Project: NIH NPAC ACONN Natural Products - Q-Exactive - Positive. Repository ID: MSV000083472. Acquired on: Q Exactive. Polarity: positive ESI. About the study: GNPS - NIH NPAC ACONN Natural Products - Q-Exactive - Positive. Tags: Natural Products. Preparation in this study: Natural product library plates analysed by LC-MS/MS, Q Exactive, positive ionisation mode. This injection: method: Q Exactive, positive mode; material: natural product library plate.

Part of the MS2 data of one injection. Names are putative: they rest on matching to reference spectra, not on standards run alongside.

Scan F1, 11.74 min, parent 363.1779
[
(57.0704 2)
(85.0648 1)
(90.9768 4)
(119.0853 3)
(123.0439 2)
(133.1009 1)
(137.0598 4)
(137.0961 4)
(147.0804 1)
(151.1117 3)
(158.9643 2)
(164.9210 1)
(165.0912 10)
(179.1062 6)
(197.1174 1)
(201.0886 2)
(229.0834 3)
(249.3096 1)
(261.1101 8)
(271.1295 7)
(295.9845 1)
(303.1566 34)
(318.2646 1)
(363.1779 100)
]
C18H28NaO6+; most likely C18H28O6 as [M+Na]+. No structure assigned. Class: Prenol lipids.
Possible structures for C18H28O6 [M+Na]+ (probability): COC1C=C(COC(C)=O)C(=O)C(OC(=O)CC(C)C)C1C(C)C (in silico), p=0.17 | CCC(C)CC(=O)OC1C(=O)C(CO)=CC(OC(C)=O)C1C(C)C, p=0.05 | none of these, p=0.78
Fragment ions: 57.0704: C4H9+ | 85.0648: C5H9O+ | 119.0853: C9H11+ | 123.0439: C7H7O2+ | 137.0598: C8H9O2+ | 137.0961: C9H13O+ | 151.1117: C10H15O+ | 165.0912: C10H13O2+ | 179.1062: C11H15O2+ | 197.1174: C11H17O3+ | 201.0886: C11H14NaO2+ | 229.0834: C12H14NaO3+ | 261.1101: C13H18NaO4+ | 303.1566: C16H24NaO4+ | 363.1779: C18H28NaO6+ precursor

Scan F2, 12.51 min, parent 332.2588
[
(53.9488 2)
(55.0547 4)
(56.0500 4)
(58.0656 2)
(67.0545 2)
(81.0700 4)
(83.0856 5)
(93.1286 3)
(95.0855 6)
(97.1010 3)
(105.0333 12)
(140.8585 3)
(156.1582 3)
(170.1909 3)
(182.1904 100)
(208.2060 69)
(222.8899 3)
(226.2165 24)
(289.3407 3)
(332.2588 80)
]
The ion is C21H34NO2+.
Fragment ions: 56.0500: C3H6N+ | 83.0856: C6H11+ | 95.0855: C7H11+ | 105.0333: C7H5O+ | 182.1904: C12H24N+ | 208.2060: C14H26N+ | 226.2165: C14H28NO+ | 332.2588: C21H34NO2+ precursor

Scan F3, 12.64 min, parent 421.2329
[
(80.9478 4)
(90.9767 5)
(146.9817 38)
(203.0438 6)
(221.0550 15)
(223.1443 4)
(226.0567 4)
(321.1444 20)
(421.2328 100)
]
C18H39NaO7P+; most likely C18H39O7P as [M+Na]+. No structure assigned. Class: Organic phosphoric acids and derivatives.
Possible structures for C18H39O7P [M+Na]+ (probability): Tri(butoxyethyl)phosphate, CCCCOCCOP(=O)(OCCOCCCC)OCCOCCCC, p=0.17 | none of these, p=0.83
Fragment ions: 146.9817: C2H5NaO4P+ | 203.0438: C6H13NaO4P+ | 221.0550: C6H15NaO5P+ | 321.1444: C12H27NaO6P+ | 421.2328: C18H39NaO7P+ precursor

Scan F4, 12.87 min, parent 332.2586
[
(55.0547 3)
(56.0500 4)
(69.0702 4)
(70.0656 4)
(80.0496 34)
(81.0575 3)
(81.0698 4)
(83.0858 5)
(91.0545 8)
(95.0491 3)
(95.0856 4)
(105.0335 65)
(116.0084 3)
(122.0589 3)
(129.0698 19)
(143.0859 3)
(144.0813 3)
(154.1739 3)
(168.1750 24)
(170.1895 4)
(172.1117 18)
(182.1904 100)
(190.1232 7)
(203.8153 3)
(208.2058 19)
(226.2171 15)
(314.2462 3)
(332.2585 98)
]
The ion is C21H34NO2+.
Fragment ions: 80.0496: C5H6N+ | 83.0858: C6H11+ | 91.0545: C7H7+ | 105.0335: C7H5O+ | 129.0698: C10H9+ | 168.1750: C11H22N+ | 170.1895: C11H24N+ | 172.1117: C12H14N+ | 182.1904: C12H24N+ | 190.1232: C12H16NO+ | 208.2058: C14H26N+ | 226.2171: C14H28NO+ | 332.2585: C21H34NO2+ precursor

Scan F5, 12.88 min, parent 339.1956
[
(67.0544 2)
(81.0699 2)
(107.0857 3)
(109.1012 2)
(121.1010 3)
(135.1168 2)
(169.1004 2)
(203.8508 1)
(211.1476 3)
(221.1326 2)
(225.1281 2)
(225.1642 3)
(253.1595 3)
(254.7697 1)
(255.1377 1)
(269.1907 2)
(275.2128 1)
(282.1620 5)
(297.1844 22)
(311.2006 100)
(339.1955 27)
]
The ion is C22H27O3+.
Fragment ions: 297.1844: C20H25O2+ | 311.2006: C21H27O2+ | 339.1955: C22H27O3+ precursor

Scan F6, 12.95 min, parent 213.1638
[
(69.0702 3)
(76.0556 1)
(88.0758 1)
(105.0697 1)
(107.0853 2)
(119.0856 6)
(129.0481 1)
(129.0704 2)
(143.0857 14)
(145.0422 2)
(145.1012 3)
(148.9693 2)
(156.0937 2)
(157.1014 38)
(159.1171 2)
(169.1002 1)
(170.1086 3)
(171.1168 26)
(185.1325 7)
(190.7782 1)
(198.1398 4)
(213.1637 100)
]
The ion is C16H21+.
Fragment ions: 69.0702: C5H9+ | 107.0853: C8H11+ | 119.0856: C9H11+ | 129.0704: C10H9+ | 143.0857: C11H11+ | 145.1012: C11H13+ | 157.1014: C12H13+ | 159.1171: C12H15+ | 171.1168: C13H15+ | 185.1325: C14H17+ | 198.1398: C15H18+• | 213.1637: C16H21+ precursor

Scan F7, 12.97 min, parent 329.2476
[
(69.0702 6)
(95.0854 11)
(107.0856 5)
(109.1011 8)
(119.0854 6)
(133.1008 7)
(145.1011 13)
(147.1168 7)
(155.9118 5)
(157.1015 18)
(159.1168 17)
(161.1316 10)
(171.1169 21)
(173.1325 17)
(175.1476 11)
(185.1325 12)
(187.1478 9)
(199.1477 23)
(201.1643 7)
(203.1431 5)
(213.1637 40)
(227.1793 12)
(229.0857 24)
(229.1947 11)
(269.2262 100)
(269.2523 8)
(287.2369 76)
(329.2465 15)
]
The ion is C22H33O2+.
Fragment ions: 69.0702: C5H9+ | 95.0854: C7H11+ | 107.0856: C8H11+ | 109.1011: C8H13+ | 119.0854: C9H11+ | 133.1008: C10H13+ | 145.1011: C11H13+ | 147.1168: C11H15+ | 157.1015: C12H13+ | 159.1168: C12H15+ | 161.1316: C12H17+ | 171.1169: C13H15+ | 173.1325: C13H17+ | 175.1476: C13H19+ | 185.1325: C14H17+ | 187.1478: C14H19+ | 199.1477: C15H19+ | 201.1643: C15H21+ | 203.1431: C14H19O+ | 213.1637: C16H21+ | 227.1793: C17H23+ | 229.1947: C17H25+ | 269.2262: C20H29+ | 287.2369: C20H31O+ | 329.2465: C22H33O2+ precursor

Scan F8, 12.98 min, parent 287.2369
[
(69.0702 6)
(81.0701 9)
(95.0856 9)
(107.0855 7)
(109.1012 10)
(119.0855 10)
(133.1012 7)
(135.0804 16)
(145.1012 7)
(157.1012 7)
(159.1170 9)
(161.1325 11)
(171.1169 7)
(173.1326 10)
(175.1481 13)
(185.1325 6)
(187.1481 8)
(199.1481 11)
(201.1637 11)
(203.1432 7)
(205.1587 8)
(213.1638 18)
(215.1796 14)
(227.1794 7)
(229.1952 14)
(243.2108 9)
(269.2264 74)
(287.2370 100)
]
The ion is C20H31O+. May be an in-source fragment of F7.
Fragment ions: 69.0702: C5H9+ | 81.0701: C6H9+ | 95.0856: C7H11+ | 107.0855: C8H11+ | 109.1012: C8H13+ | 119.0855: C9H11+ | 133.1012: C10H13+ | 135.0804: C9H11O+ | 145.1012: C11H13+ | 157.1012: C12H13+ | 159.1170: C12H15+ | 161.1325: C12H17+ | 171.1169: C13H15+ | 173.1326: C13H17+ | 175.1481: C13H19+ | 185.1325: C14H17+ | 187.1481: C14H19+ | 199.1481: C15H19+ | 201.1637: C15H21+ | 203.1432: C14H19O+ | 205.1587: C14H21O+ | 213.1638: C16H21+ | 215.1796: C16H23+ | 227.1794: C17H23+ | 229.1952: C17H25+ | 243.2108: C18H27+ | 269.2264: C20H29+ | 287.2370: C20H31O+ precursor

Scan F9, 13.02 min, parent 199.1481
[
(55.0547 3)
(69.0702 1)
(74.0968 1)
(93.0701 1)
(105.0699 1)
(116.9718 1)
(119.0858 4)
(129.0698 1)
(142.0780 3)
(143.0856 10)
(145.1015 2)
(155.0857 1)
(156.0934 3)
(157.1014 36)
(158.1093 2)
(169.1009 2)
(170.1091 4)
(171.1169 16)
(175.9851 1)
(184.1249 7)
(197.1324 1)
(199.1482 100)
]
The ion is C15H19+. May be an in-source fragment of F7.
Fragment ions: 55.0547: C4H7+ | 119.0858: C9H11+ | 143.0856: C11H11+ | 145.1015: C11H13+ | 157.1014: C12H13+ | 169.1009: C13H13+ | 170.1091: C13H14+• | 171.1169: C13H15+ | 184.1249: C14H16+• | 199.1482: C15H19+ precursor

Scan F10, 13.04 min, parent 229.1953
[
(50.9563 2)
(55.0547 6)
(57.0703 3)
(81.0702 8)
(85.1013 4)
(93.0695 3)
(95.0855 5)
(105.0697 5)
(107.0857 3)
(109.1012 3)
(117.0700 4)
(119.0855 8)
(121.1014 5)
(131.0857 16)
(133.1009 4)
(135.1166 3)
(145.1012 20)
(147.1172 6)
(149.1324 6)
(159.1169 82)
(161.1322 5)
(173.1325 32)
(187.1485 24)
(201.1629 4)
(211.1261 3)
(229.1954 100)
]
The ion is C17H25+.
Fragment ions: 55.0547: C4H7+ | 81.0702: C6H9+ | 85.1013: C6H13+ | 95.0855: C7H11+ | 105.0697: C8H9+ | 117.0700: C9H9+ | 119.0855: C9H11+ | 121.1014: C9H13+ | 131.0857: C10H11+ | 133.1009: C10H13+ | 145.1012: C11H13+ | 147.1172: C11H15+ | 149.1324: C11H17+ | 159.1169: C12H15+ | 161.1322: C12H17+ | 173.1325: C13H17+ | 187.1485: C14H19+ | 201.1629: C15H21+ | 229.1954: C17H25+ precursor

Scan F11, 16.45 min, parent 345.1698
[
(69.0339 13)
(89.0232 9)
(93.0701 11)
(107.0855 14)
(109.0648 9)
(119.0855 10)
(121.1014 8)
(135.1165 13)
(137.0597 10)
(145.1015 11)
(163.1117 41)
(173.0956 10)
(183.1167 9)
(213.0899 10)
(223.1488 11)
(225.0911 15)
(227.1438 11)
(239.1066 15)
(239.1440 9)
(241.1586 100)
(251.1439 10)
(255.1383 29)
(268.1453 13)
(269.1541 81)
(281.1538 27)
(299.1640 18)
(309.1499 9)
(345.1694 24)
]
The ion is C20H25O5+.
Fragment ions: 69.0339: C4H5O+ | 89.0232: C3H5O3+ | 93.0701: C7H9+ | 107.0855: C8H11+ | 109.0648: C7H9O+ | 119.0855: C9H11+ | 121.1014: C9H13+ | 135.1165: C10H15+ | 137.0597: C8H9O2+ | 145.1015: C11H13+ | 163.1117: C11H15O+ | 173.0956: C12H13O+ | 183.1167: C14H15+ | 223.1488: C17H19+ | 225.0911: C15H13O2+ | 227.1438: C16H19O+ | 239.1066: C16H15O2+ | 239.1440: C17H19O+ | 241.1586: C17H21O+ | 251.1439: C18H19O+ | 255.1383: C17H19O2+ | 268.1453: C18H20O2+• | 269.1541: C18H21O2+ | 281.1538: C19H21O2+ | 299.1640: C19H23O3+ | 345.1694: C20H25O5+ precursor

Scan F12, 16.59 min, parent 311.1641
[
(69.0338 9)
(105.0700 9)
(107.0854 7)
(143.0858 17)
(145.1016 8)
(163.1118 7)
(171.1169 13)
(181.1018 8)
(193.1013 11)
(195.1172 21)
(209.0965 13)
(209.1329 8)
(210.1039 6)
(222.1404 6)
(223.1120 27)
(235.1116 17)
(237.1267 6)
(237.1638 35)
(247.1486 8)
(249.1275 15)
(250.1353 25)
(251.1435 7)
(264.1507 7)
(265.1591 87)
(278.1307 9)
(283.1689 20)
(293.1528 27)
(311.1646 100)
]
The ion is C20H23O3+.
Fragment ions: 69.0338: C4H5O+ | 105.0700: C8H9+ | 107.0854: C8H11+ | 143.0858: C11H11+ | 145.1016: C11H13+ | 163.1118: C11H15O+ | 171.1169: C13H15+ | 181.1018: C14H13+ | 193.1013: C15H13+ | 195.1172: C15H15+ | 209.0965: C15H13O+ | 209.1329: C16H17+ | 223.1120: C16H15O+ | 235.1116: C17H15O+ | 237.1267: C17H17O+ | 237.1638: C18H21+ | 247.1486: C19H19+ | 249.1275: C18H17O+ | 250.1353: C18H18O+• | 251.1435: C18H19O+ | 265.1591: C19H21O+ | 278.1307: C19H18O2+• | 283.1689: C19H23O2+ | 293.1528: C20H21O2+ | 311.1646: C20H23O3+ precursor

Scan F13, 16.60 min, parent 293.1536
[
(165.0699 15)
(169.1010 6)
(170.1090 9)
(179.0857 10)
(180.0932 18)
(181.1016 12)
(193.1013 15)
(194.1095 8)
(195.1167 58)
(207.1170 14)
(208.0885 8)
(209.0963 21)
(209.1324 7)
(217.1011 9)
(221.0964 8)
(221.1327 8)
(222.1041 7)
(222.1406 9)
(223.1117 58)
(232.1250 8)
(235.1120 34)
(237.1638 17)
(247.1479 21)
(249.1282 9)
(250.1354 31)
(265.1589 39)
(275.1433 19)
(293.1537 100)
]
The ion is C20H21O2+. May be an in-source fragment of F12.
Fragment ions: 165.0699: C13H9+ | 169.1010: C13H13+ | 170.1090: C13H14+• | 179.0857: C14H11+ | 180.0932: C14H12+• | 181.1016: C14H13+ | 193.1013: C15H13+ | 194.1095: C15H14+• | 195.1167: C15H15+ | 207.1170: C16H15+ | 208.0885: C15H12O+• | 209.0963: C15H13O+ | 209.1324: C16H17+ | 217.1011: C17H13+ | 221.0964: C16H13O+ | 221.1327: C17H17+ | 222.1041: C16H14O+• | 222.1406: C17H18+• | 223.1117: C16H15O+ | 232.1250: C18H16+• | 235.1120: C17H15O+ | 237.1638: C18H21+ | 247.1479: C19H19+ | 249.1282: C18H17O+ | 250.1354: C18H18O+• | 265.1589: C19H21O+ | 275.1433: C20H19O+ | 293.1537: C20H21O2+ precursor

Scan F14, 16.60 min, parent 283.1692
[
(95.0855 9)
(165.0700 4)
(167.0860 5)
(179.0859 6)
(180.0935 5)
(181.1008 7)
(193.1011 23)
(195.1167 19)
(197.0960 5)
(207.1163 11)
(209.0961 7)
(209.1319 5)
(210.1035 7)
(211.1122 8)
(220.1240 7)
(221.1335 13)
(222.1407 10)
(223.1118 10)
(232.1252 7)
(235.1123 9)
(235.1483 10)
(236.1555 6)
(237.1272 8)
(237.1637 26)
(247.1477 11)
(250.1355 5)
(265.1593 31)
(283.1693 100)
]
The ion is C19H23O2+. Co-elutes with F12, which gives this ion as a fragment: possibly formed in the source.
Fragment ions: 95.0855: C7H11+ | 165.0700: C13H9+ | 167.0860: C13H11+ | 179.0859: C14H11+ | 180.0935: C14H12+• | 181.1008: C14H13+ | 193.1011: C15H13+ | 195.1167: C15H15+ | 197.0960: C14H13O+ | 207.1163: C16H15+ | 209.0961: C15H13O+ | 209.1319: C16H17+ | 210.1035: C15H14O+• | 211.1122: C15H15O+ | 220.1240: C17H16+• | 222.1407: C17H18+• | 223.1118: C16H15O+ | 232.1252: C18H16+• | 235.1123: C17H15O+ | 235.1483: C18H19+ | 236.1555: C18H20+• | 237.1272: C17H17O+ | 237.1637: C18H21+ | 247.1477: C19H19+ | 250.1355: C18H18O+• | 265.1593: C19H21O+ | 283.1693: C19H23O2+ precursor

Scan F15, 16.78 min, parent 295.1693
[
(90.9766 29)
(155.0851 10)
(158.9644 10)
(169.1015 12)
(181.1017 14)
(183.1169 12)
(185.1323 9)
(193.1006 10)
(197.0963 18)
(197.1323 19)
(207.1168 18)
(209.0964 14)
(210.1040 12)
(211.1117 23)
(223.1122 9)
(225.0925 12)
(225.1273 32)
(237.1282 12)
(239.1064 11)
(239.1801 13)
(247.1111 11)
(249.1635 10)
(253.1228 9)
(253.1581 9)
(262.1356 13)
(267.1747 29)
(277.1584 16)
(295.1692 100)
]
The ion is C20H23O2+.
Fragment ions: 155.0851: C12H11+ | 169.1015: C13H13+ | 181.1017: C14H13+ | 183.1169: C14H15+ | 185.1323: C14H17+ | 193.1006: C15H13+ | 197.0963: C14H13O+ | 197.1323: C15H17+ | 207.1168: C16H15+ | 209.0964: C15H13O+ | 210.1040: C15H14O+• | 211.1117: C15H15O+ | 223.1122: C16H15O+ | 225.1273: C16H17O+ | 237.1282: C17H17O+ | 239.1064: C16H15O2+ | 239.1801: C18H23+ | 247.1111: C18H15O+ | 249.1635: C19H21+ | 253.1228: C17H17O2+ | 253.1581: C18H21O+ | 262.1356: C19H18O+• | 267.1747: C19H23O+ | 277.1584: C20H21O+ | 295.1692: C20H23O2+ precursor

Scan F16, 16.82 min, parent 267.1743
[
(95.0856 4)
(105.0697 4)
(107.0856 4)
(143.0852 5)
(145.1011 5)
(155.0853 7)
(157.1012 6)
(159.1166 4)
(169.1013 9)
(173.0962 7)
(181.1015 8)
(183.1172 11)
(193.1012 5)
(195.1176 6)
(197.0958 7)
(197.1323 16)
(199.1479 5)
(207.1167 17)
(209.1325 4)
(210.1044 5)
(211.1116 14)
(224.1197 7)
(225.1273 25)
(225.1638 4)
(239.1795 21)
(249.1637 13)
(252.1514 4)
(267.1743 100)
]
The ion is C19H23O+. May be an in-source fragment of F15.
Fragment ions: 95.0856: C7H11+ | 105.0697: C8H9+ | 107.0856: C8H11+ | 143.0852: C11H11+ | 145.1011: C11H13+ | 155.0853: C12H11+ | 157.1012: C12H13+ | 159.1166: C12H15+ | 169.1013: C13H13+ | 173.0962: C12H13O+ | 181.1015: C14H13+ | 183.1172: C14H15+ | 193.1012: C15H13+ | 195.1176: C15H15+ | 197.0958: C14H13O+ | 197.1323: C15H17+ | 199.1479: C15H19+ | 207.1167: C16H15+ | 209.1325: C16H17+ | 210.1044: C15H14O+• | 211.1116: C15H15O+ | 224.1197: C16H16O+• | 225.1273: C16H17O+ | 225.1638: C17H21+ | 239.1795: C18H23+ | 249.1637: C19H21+ | 252.1514: C18H20O+• | 267.1743: C19H23O+ precursor

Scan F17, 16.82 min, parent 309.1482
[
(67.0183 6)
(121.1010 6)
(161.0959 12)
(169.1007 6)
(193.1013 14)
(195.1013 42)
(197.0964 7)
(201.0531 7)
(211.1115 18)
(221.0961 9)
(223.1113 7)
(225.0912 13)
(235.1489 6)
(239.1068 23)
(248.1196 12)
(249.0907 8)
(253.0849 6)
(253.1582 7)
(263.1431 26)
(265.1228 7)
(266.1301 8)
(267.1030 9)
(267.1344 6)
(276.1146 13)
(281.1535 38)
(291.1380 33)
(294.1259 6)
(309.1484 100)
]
The ion is C20H21O3+.
Fragment ions: 67.0183: C4H3O+ | 121.1010: C9H13+ | 161.0959: C11H13O+ | 169.1007: C13H13+ | 193.1013: C15H13+ | 195.1013: C11H15O3+ | 197.0964: C14H13O+ | 211.1115: C15H15O+ | 221.0961: C16H13O+ | 223.1113: C16H15O+ | 225.0912: C15H13O2+ | 235.1489: C18H19+ | 239.1068: C16H15O2+ | 248.1196: C18H16O+• | 249.0907: C17H13O2+ | 253.1582: C18H21O+ | 263.1431: C19H19O+ | 265.1228: C18H17O2+ | 266.1301: C18H18O2+• | 276.1146: C19H16O2+• | 281.1535: C19H21O2+ | 291.1380: C20H19O2+ | 294.1259: C19H18O3+• | 309.1484: C20H21O3+ precursor

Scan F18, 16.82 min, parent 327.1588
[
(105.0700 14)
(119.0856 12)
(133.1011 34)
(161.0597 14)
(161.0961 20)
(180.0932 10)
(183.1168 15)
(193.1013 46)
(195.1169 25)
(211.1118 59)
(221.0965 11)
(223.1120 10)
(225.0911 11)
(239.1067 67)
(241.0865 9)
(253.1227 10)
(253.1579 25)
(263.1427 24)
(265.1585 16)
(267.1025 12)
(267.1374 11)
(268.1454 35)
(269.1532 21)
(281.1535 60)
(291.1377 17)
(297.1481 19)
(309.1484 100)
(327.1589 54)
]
The ion is C20H23O4+.
Fragment ions: 105.0700: C8H9+ | 119.0856: C9H11+ | 133.1011: C10H13+ | 161.0597: C10H9O2+ | 161.0961: C11H13O+ | 183.1168: C14H15+ | 193.1013: C15H13+ | 195.1169: C15H15+ | 211.1118: C15H15O+ | 221.0965: C16H13O+ | 223.1120: C16H15O+ | 225.0911: C15H13O2+ | 239.1067: C16H15O2+ | 241.0865: C15H13O3+ | 253.1227: C17H17O2+ | 253.1579: C18H21O+ | 263.1427: C19H19O+ | 265.1585: C19H21O+ | 267.1025: C17H15O3+ | 267.1374: C18H19O2+ | 268.1454: C18H20O2+• | 269.1532: C18H21O2+ | 281.1535: C19H21O2+ | 291.1377: C20H19O2+ | 297.1481: C19H21O3+ | 309.1484: C20H21O3+ | 327.1589: C20H23O4+ precursor

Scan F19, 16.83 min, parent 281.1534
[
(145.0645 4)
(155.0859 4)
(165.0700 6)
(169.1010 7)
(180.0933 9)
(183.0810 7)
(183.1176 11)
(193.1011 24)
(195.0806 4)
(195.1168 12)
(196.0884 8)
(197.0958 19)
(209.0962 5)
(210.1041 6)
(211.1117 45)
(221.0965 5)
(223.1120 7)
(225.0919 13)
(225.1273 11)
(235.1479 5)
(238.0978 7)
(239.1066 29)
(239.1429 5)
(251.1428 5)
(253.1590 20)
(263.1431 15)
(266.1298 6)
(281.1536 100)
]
The ion is C19H21O2+. Co-elutes with F17, which gives this ion as a fragment: possibly formed in the source.
Fragment ions: 145.0645: C10H9O+ | 155.0859: C12H11+ | 165.0700: C13H9+ | 169.1010: C13H13+ | 180.0933: C14H12+• | 183.0810: C13H11O+ | 183.1176: C14H15+ | 193.1011: C15H13+ | 195.0806: C14H11O+ | 195.1168: C15H15+ | 196.0884: C14H12O+• | 197.0958: C14H13O+ | 209.0962: C15H13O+ | 210.1041: C15H14O+• | 211.1117: C15H15O+ | 221.0965: C16H13O+ | 223.1120: C16H15O+ | 225.0919: C15H13O2+ | 225.1273: C16H17O+ | 235.1479: C18H19+ | 239.1066: C16H15O2+ | 239.1429: C17H19O+ | 251.1428: C18H19O+ | 253.1590: C18H21O+ | 263.1431: C19H19O+ | 266.1298: C18H18O2+• | 281.1536: C19H21O2+ precursor

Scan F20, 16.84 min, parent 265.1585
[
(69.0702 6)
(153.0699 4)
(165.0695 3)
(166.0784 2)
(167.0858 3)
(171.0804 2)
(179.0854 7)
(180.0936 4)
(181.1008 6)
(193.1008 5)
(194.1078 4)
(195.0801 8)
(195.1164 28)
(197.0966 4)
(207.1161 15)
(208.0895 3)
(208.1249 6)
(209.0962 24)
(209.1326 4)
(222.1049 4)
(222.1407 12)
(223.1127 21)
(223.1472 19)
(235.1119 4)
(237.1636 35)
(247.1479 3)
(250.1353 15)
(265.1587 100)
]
The ion is C19H21O+. May be an in-source fragment of F18.
Fragment ions: 69.0702: C5H9+ | 153.0699: C12H9+ | 165.0695: C13H9+ | 167.0858: C13H11+ | 171.0804: C12H11O+ | 179.0854: C14H11+ | 180.0936: C14H12+• | 181.1008: C14H13+ | 193.1008: C15H13+ | 195.0801: C14H11O+ | 195.1164: C15H15+ | 197.0966: C14H13O+ | 207.1161: C16H15+ | 208.1249: C16H16+• | 209.0962: C15H13O+ | 209.1326: C16H17+ | 222.1407: C17H18+• | 223.1127: C16H15O+ | 223.1472: C17H19+ | 235.1119: C17H15O+ | 237.1636: C18H21+ | 247.1479: C19H19+ | 250.1353: C18H18O+• | 265.1587: C19H21O+ precursor

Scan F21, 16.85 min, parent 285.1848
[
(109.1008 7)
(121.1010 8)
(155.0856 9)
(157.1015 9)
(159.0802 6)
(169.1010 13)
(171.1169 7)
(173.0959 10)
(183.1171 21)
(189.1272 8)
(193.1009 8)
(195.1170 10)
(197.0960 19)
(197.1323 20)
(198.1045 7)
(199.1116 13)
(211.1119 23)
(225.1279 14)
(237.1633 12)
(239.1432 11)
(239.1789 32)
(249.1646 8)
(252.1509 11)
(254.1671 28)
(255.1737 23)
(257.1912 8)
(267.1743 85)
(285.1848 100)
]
The ion is C19H25O2+.
Fragment ions: 109.1008: C8H13+ | 121.1010: C9H13+ | 155.0856: C12H11+ | 157.1015: C12H13+ | 159.0802: C11H11O+ | 169.1010: C13H13+ | 171.1169: C13H15+ | 173.0959: C12H13O+ | 183.1171: C14H15+ | 189.1272: C13H17O+ | 195.1170: C15H15+ | 197.0960: C14H13O+ | 197.1323: C15H17+ | 199.1116: C14H15O+ | 211.1119: C15H15O+ | 225.1279: C16H17O+ | 237.1633: C18H21+ | 239.1432: C17H19O+ | 239.1789: C18H23+ | 249.1646: C19H21+ | 252.1509: C18H20O+• | 254.1671: C18H22O+• | 255.1737: C18H23O+ | 267.1743: C19H23O+ | 285.1848: C19H25O2+ precursor

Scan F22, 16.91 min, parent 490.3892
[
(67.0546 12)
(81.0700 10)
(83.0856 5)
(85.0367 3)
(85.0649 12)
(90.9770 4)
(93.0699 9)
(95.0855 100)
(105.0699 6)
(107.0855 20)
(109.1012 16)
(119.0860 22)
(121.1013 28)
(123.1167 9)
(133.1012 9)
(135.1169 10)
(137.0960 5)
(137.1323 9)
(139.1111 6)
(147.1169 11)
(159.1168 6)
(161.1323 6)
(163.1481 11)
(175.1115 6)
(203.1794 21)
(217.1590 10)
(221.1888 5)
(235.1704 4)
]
C30H52NO4+; most likely C30H48O4 as [M+NH4]+. No structure assigned.
Possible structures for C30H48O4 [M+NH4]+ (probability): sodwanone T, CC1=C(CCC2=C(C)CCC3OC(C)(C)C(O)CCC23C)C2(C)CCC(=O)C(C)(C)OC2CC1, p=0.06 | Sodwanone H, CC1=C(CCC2C(C)CCC3OC(C)(C)C(=O)CCC32C)C2(C)CCC(O)C(C)(C)C2CC1=O, p=0.05 | none of these, p=0.89
Fragment ions: 67.0546: C5H7+ | 81.0700: C6H9+ | 83.0856: C6H11+ | 85.0649: C5H9O+ | 93.0699: C7H9+ | 95.0855: C7H11+ | 105.0699: C8H9+ | 107.0855: C8H11+ | 109.1012: C8H13+ | 119.0860: C9H11+ | 121.1013: C9H13+ | 123.1167: C9H15+ | 133.1012: C10H13+ | 135.1169: C10H15+ | 137.0960: C9H13O+ | 137.1323: C10H17+ | 139.1111: C9H15O+ | 147.1169: C11H15+ | 159.1168: C12H15+ | 161.1323: C12H17+ | 163.1481: C12H19+ | 175.1115: C12H15O+ | 203.1794: C15H23+ | 217.1590: C15H21O+

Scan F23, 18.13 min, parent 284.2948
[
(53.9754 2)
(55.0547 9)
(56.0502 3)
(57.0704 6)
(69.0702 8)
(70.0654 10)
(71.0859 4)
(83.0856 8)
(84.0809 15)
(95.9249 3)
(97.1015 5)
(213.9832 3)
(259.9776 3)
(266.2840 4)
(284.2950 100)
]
C18H38NO+; most likely C18H37NO as [M+H]+. No structure assigned.
Possible structures for C18H37NO [M+H]+ (probability): N-octadecylidenehydroxylamine, CCCCCCCCCCCCCCCCCC=NO, p=0.18 | none of these, p=0.82
Fragment ions: 55.0547: C4H7+ | 56.0502: C3H6N+ | 57.0704: C4H9+ | 69.0702: C5H9+ | 70.0654: C4H8N+ | 71.0859: C5H11+ | 83.0856: C6H11+ | 84.0809: C5H10N+ | 97.1015: C7H13+ | 266.2840: C18H36N+ | 284.2950: C18H38NO+ precursor

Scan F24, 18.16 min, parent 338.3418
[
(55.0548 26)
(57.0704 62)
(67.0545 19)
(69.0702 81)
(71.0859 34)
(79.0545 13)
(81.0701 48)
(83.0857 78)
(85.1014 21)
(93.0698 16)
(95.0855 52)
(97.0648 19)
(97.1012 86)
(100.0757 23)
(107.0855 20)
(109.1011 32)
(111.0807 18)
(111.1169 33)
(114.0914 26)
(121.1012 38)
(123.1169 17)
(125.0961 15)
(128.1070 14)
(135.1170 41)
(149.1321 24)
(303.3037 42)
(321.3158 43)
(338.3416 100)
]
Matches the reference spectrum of FA 22:1 amide: C22H43NO, ion [M+H]+. Compound class: fatty acid amide.
Fragment ions: 55.0548: C4H7+ | 57.0704: C4H9+ | 67.0545: C5H7+ | 69.0702: C5H9+ | 71.0859: C5H11+ | 79.0545: C6H7+ | 81.0701: C6H9+ | 83.0857: C6H11+ | 85.1014: C6H13+ | 93.0698: C7H9+ | 95.0855: C7H11+ | 97.0648: C6H9O+ | 97.1012: C7H13+ | 100.0757: C5H10NO+ | 107.0855: C8H11+ | 109.1011: C8H13+ | 111.0807: C7H11O+ | 111.1169: C8H15+ | 114.0914: C6H12NO+ | 121.1012: C9H13+ | 123.1169: C9H15+ | 125.0961: C8H13O+ | 128.1070: C7H14NO+ | 135.1170: C10H15+ | 149.1321: C11H17+ | 303.3037: C22H39+ | 321.3158: C22H41O+ | 338.3416: C22H44NO+ precursor
